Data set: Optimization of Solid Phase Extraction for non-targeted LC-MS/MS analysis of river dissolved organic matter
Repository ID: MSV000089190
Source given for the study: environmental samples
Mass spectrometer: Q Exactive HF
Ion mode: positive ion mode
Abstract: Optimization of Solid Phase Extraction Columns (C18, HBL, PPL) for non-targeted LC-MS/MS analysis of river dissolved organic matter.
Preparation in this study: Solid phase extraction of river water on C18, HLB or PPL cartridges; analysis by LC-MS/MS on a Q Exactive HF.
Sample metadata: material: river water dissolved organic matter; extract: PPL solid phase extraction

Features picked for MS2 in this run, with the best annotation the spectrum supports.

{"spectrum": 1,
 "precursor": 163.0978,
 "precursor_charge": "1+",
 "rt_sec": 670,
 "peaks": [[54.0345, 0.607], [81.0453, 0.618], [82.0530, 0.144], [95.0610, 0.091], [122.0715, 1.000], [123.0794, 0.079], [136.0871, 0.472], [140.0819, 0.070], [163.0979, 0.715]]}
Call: The ion is C8H11N4+.
Peak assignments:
  163.0979 C8H11N4+ (precursor)
  136.0871 C7H10N3+
  122.0715 C6H8N3+
  95.0610 C5H7N2+
  81.0453 C4H5N2+
  54.0345 C3H4N+

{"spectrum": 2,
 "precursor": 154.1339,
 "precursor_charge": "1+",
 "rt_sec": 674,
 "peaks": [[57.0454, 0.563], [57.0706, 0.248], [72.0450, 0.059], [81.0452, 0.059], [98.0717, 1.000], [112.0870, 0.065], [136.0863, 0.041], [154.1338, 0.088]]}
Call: Likely formula C8H15N3 ([M+H]+, ion C8H16N3+).
Peak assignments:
  154.1338 C8H16N3+ (precursor)
  112.0870 C5H10N3+
  98.0717 C4H8N3+
  81.0452 C4H5N2+
  57.0706 C4H9+
  57.0454 C2H5N2+

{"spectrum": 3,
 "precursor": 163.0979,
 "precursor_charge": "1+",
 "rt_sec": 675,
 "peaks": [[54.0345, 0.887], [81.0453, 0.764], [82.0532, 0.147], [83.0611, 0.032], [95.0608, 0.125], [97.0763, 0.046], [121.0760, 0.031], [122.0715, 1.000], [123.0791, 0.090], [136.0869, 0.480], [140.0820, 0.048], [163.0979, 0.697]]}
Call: The ion is C8H11N4+.
Peak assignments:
  163.0979 C8H11N4+ (precursor)
  136.0869 C7H10N3+
  122.0715 C6H8N3+
  97.0763 C5H9N2+
  95.0608 C5H7N2+
  81.0453 C4H5N2+
  54.0345 C3H4N+

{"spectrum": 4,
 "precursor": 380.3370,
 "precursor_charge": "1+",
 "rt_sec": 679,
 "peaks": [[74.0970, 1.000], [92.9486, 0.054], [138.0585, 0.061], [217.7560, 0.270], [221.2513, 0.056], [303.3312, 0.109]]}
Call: No annotation.

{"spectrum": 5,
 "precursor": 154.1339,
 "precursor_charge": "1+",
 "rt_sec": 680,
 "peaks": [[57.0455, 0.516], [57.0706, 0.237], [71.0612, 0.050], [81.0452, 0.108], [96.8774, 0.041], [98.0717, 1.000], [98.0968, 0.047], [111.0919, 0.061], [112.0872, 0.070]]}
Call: Likely formula C8H15N3 ([M+H]+, ion C8H16N3+).
Peak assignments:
  112.0872 C5H10N3+
  111.0919 C6H11N2+
  98.0968 C6H12N+
  98.0717 C4H8N3+
  81.0452 C4H5N2+
  71.0612 C3H7N2+
  57.0706 C4H9+
  57.0455 C2H5N2+
